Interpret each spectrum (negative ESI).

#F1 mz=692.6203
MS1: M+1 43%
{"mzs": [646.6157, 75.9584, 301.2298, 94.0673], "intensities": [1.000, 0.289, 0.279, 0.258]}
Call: The ion is C43H82NO5-. Class: Sphingolipids. Elutes at 16.3 min. CE 25.
Fragment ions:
- 646.6157 C42H80NO3-

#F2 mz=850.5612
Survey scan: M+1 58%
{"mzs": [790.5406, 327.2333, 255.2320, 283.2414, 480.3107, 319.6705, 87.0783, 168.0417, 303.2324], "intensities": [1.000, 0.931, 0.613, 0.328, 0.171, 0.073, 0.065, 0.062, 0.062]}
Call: Level 3: PC 16:0_22:6 | C46H80NO8P | [M+HCOO]-. Elutes at 16.5 min. CE 25.
Fragment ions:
- 790.5406 C45H77NO8P-
- 480.3107 C30H42NO4-
- 327.2333 C22H31O2-
- 303.2324 C20H31O2-
- 255.2320 C16H31O2-

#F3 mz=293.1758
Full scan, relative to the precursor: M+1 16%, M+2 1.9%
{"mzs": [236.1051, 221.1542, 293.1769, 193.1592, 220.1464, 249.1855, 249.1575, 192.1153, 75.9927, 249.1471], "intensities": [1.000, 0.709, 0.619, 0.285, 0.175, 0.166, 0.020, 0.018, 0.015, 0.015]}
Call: Level 4: C17H25O4-. Elutes at 16.2 min. CE 25.
Fragment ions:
- 293.1769 C17H25O4- (precursor)
- 249.1855 C16H25O2-
- 236.1051 C13H16O4-•
- 221.1542 C14H21O2-
- 220.1464 C14H20O2-•
- 193.1592 C13H21O-

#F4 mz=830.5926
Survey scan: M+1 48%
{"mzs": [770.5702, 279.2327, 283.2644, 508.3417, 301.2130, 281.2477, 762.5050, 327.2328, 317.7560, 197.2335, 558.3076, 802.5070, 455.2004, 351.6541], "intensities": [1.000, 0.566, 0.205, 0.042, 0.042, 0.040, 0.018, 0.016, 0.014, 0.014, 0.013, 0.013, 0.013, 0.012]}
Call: phosphatidylcholine; PC 18:0_18:2; C44H84NO8P; [M+HCOO]-. Elutes at 16.5 min. CE 25.
Fragment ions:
- 770.5702 C43H81NO8P-
- 508.3417 C25H51NO7P-
- 283.2644 C18H35O2-
- 281.2477 C18H33O2-
- 279.2327 C18H31O2-

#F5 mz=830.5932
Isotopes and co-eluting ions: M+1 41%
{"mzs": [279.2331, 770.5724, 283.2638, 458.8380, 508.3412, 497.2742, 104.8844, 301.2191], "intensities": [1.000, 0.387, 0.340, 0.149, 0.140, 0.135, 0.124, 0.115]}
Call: phosphatidylcholine; PC 18:0_18:2; C44H84NO8P; [M+HCOO]-. Elutes at 16.3 min. CE 25.
Fragment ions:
- 508.3412 C25H51NO7P-
- 283.2638 C18H35O2-
- 279.2331 C18H31O2-

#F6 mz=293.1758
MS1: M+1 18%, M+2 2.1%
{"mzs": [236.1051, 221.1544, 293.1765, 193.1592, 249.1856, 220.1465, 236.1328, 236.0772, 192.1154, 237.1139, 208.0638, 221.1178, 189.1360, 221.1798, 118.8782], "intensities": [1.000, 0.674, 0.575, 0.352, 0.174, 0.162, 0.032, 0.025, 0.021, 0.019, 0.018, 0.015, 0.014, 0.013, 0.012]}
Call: The ion is best explained as C17H25O4-. Elutes at 16.4 min. CE 25.
Fragment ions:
- 293.1765 C17H25O4- (precursor)
- 249.1856 C16H25O2-
- 236.1051 C13H16O4-•
- 221.1544 C14H21O2-
- 220.1465 C14H20O2-•
- 193.1592 C13H21O-

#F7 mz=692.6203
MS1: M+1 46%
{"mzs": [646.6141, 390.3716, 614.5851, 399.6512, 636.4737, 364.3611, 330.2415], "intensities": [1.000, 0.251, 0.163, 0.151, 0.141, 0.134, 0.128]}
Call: The ion is C43H82NO5-. Elutes at 16.6 min. CE 25.
Fragment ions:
- 646.6141 C42H80NO3-

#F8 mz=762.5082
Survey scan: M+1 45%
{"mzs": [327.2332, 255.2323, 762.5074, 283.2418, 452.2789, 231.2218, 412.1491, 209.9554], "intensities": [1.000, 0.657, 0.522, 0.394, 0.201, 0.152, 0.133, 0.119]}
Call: Ion C43H73NO8P-, likely [M-H]- of C43H74NO8P; structure open. Class: Glycerophospholipids. Elutes at 16.2 min. CE 25.
Fragment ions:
- 762.5074 C43H73NO8P- (precursor)
- 327.2332 C22H31O2-
- 255.2323 C16H31O2-

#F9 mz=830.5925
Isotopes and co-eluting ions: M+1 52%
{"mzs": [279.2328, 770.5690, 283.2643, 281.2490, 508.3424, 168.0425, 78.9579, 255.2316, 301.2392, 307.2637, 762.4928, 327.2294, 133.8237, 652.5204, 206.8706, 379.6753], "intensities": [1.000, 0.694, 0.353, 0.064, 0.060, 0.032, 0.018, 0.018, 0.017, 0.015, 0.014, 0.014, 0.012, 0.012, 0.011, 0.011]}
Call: phosphatidylcholine; PC 18:0_18:2; C44H84NO8P; [M+HCOO]-. Double-bond positions are not determined. Elutes at 16.4 min. CE 25.
Fragment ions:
- 770.5690 C43H81NO8P-
- 283.2643 C18H35O2-
- 281.2490 C18H33O2-
- 279.2328 C18H31O2-

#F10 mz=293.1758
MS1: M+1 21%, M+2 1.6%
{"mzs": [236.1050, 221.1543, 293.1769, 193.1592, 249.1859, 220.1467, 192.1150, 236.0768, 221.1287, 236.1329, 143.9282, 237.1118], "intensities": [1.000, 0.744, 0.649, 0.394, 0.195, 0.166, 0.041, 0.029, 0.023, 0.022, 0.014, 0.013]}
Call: Precursor ion composition C17H25O4-; no structure assigned. Elutes at 16.5 min. CE 25.
Fragment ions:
- 293.1769 C17H25O4- (precursor)
- 249.1859 C16H25O2-
- 236.1050 C13H16O4-•
- 221.1543 C14H21O2-
- 220.1467 C14H20O2-•
- 193.1592 C13H21O-

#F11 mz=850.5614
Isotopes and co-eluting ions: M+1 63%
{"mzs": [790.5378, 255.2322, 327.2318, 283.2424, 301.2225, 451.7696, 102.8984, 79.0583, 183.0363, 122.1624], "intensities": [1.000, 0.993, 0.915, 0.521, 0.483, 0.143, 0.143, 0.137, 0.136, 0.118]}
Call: Fragments are those of a phosphatidylcholine. Mass fits PC 16:0_22:6, C46H80NO8P, as [M+HCOO]-. Elutes at 16.2 min. CE 25.
Fragment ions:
- 790.5378 C45H77NO8P-
- 327.2318 C22H31O2-
- 283.2424 C21H31-
- 255.2322 C16H31O2-

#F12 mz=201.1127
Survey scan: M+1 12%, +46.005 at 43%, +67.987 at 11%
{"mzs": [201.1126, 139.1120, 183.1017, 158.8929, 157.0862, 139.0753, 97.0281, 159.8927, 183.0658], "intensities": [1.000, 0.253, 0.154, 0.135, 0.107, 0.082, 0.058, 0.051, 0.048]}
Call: The ion is C10H17O4-. Class: Fatty Acyls. Elutes at 16.5 min. CE 25.
Fragment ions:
- 201.1126 C10H17O4- (precursor)
- 183.1017 C10H15O3-
- 157.0862 C8H13O3-
- 139.1120 C9H15O-

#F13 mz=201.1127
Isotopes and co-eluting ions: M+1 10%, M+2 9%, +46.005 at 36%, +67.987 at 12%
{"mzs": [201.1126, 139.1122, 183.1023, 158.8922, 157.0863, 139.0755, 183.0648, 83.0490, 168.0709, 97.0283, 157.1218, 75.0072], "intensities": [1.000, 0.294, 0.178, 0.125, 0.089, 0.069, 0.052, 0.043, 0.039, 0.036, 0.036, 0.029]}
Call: The ion is C10H17O4-. Class: Fatty Acyls. Elutes at 16.3 min. CE 25.
Fragment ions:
- 201.1126 C10H17O4- (precursor)
- 183.1023 C10H15O3-
- 157.0863 C8H13O3-
- 139.1122 C9H15O-
- 139.0755 C8H11O2-

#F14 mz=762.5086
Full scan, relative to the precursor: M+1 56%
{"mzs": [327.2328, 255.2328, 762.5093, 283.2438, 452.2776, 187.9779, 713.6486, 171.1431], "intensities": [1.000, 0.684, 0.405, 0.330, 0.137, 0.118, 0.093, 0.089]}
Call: Ion C43H73NO8P-, likely [M-H]- of C43H74NO8P; structure open. Class: Glycerophospholipids. Elutes at 16.6 min. CE 25.
Fragment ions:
- 762.5093 C43H73NO8P- (precursor)
- 452.2776 C21H43NO7P-
- 327.2328 C22H31O2-
- 283.2438 C21H31-
- 255.2328 C16H31O2-

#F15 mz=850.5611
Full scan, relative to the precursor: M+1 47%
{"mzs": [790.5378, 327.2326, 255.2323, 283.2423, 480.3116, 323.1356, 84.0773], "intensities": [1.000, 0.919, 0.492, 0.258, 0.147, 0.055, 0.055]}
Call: PC 16:0_22:6, C46H80NO8P, [M+HCOO]-; phosphatidylcholine by its class-specific fragments. Double-bond positions are not determined. Elutes at 16.4 min. CE 25.
Fragment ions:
- 790.5378 C45H77NO8P-
- 480.3116 C30H42NO4-
- 327.2326 C22H31O2-
- 283.2423 C21H31-
- 255.2323 C16H31O2-

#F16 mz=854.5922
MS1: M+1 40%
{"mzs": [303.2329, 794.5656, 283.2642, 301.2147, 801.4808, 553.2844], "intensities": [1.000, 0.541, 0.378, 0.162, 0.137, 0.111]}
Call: phosphatidylcholine; PC 18:0_20:4; C46H84NO8P; [M+HCOO]-. Elutes at 16.3 min. CE 25.
Fragment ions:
- 303.2329 C20H31O2-
- 283.2642 C18H35O2-

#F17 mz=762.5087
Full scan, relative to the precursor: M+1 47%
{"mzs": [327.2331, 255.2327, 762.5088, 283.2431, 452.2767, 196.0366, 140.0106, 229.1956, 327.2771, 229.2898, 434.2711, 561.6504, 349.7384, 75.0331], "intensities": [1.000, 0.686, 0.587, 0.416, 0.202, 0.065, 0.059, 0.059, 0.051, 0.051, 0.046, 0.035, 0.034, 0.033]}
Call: [M-H]- of PE 16:0_22:6, C43H74NO8P (rule-based lipid annotation). Elutes at 16.4 min. CE 25.
Fragment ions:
- 762.5088 C43H73NO8P- (precursor)
- 452.2767 C21H43NO7P-
- 327.2331 C22H31O2-
- 283.2431 C21H31-
- 255.2327 C16H31O2-
- 229.1956 C17H25-

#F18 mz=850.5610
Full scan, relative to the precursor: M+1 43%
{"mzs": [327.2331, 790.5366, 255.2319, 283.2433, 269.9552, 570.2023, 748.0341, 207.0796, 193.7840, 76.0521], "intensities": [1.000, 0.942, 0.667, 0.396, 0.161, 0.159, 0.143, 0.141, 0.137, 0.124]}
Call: [M+HCOO]- of PC 16:0_22:6, C46H80NO8P (rule-based lipid annotation). Double-bond positions are not determined. Elutes at 16.3 min. CE 25.
Fragment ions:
- 790.5366 C45H77NO8P-
- 327.2331 C22H31O2-
- 283.2433 C21H31-
- 255.2319 C16H31O2-
- 207.0796 C8H16O4P-

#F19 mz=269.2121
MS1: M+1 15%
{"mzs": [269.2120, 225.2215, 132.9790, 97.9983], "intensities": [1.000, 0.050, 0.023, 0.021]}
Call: The ion is C16H29O3-. Elutes at 16.4 min. CE 25.
Fragment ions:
- 269.2120 C16H29O3- (precursor)
- 225.2215 C15H29O-

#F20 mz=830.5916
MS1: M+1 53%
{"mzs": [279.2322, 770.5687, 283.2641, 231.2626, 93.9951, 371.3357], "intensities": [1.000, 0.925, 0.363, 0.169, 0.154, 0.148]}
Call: Head-group and chain ions give phosphatidylcholine: PC 18:0_18:2, C44H84NO8P, [M+HCOO]-. Elutes at 16.1 min. CE 25.
Fragment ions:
- 770.5687 C43H81NO8P-
- 283.2641 C18H35O2-
- 279.2322 C18H31O2-

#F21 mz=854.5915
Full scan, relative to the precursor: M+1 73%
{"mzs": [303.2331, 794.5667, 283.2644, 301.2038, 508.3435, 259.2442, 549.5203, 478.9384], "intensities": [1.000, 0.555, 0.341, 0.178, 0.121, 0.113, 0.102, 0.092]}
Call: Fragments are those of a phosphatidylcholine. Mass fits PC 18:0_20:4, C46H84NO8P, as [M+HCOO]-. Elutes at 16.2 min. CE 25.
Fragment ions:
- 303.2331 C20H31O2-
- 301.2038 C19H27NO2-•
- 283.2644 C18H35O2-

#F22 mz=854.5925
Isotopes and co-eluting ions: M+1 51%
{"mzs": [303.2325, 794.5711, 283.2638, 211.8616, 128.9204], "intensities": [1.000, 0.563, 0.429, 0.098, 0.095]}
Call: Fragments are those of a phosphatidylcholine. Mass fits PC 18:0_20:4, C46H84NO8P, as [M+HCOO]-. Double-bond positions are not determined. Elutes at 16.5 min. CE 25.
Fragment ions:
- 794.5711 C45H81NO8P-
- 303.2325 C20H31O2-
- 283.2638 C18H35O2-

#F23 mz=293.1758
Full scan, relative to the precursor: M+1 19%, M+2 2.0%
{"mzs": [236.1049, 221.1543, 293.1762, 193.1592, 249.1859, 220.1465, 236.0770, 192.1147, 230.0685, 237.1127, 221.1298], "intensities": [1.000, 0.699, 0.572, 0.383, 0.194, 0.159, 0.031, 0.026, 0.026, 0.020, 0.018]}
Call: Formula only (level 4): ion C17H25O4-; adduct uncertain. Elutes at 16.6 min. CE 25.
Fragment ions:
- 293.1762 C17H25O4- (precursor)
- 249.1859 C16H25O2-
- 236.1049 C13H16O4-•
- 221.1543 C14H21O2-
- 220.1465 C14H20O2-•
- 193.1592 C13H21O-

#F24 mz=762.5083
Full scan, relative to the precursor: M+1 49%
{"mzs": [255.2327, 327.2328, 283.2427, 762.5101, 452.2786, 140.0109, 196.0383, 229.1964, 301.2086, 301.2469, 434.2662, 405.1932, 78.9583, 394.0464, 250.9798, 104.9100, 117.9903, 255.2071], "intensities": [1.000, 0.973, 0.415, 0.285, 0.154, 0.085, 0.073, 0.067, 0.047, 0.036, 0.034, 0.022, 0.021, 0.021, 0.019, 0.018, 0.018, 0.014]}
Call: [M-H]- of PE 16:0_22:6, C43H74NO8P (rule-based lipid annotation). Elutes at 16.5 min. CE 25.
Fragment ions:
- 762.5101 C43H73NO8P- (precursor)
- 452.2786 C21H43NO7P-
- 327.2328 C22H31O2-
- 283.2427 C21H31-
- 255.2327 C16H31O2-
- 229.1964 C17H25-
- 196.0383 C5H11NO5P-
- 140.0109 C2H7NO4P-

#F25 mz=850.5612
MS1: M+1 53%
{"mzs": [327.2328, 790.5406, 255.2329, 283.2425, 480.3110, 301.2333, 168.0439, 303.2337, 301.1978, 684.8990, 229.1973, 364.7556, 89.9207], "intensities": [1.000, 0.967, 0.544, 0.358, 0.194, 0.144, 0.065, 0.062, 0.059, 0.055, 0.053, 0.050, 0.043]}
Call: [M+HCOO]- of PC 16:0_22:6, C46H80NO8P (rule-based lipid annotation). Double-bond positions are not determined. Elutes at 16.6 min. CE 25.
Fragment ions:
- 790.5406 C45H77NO8P-
- 480.3110 C30H42NO4-
- 327.2328 C22H31O2-
- 303.2337 C20H31O2-
- 283.2425 C21H31-
- 255.2329 C16H31O2-
- 168.0439 C4H11NO4P-

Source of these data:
Species: Mus musculus
Acquired on: Thermo Q Exactive Plus Orbitrap
Preparation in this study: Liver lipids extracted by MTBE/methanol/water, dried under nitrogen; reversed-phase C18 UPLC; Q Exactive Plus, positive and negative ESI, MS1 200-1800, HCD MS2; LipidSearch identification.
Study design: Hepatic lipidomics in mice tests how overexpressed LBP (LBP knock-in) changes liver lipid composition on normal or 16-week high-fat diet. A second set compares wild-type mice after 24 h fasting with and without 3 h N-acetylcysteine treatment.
Method: negative mode, reversed phase C18
Genotype: wild type
Treatment: 24 h fasting, no NAC
Material: liver
Data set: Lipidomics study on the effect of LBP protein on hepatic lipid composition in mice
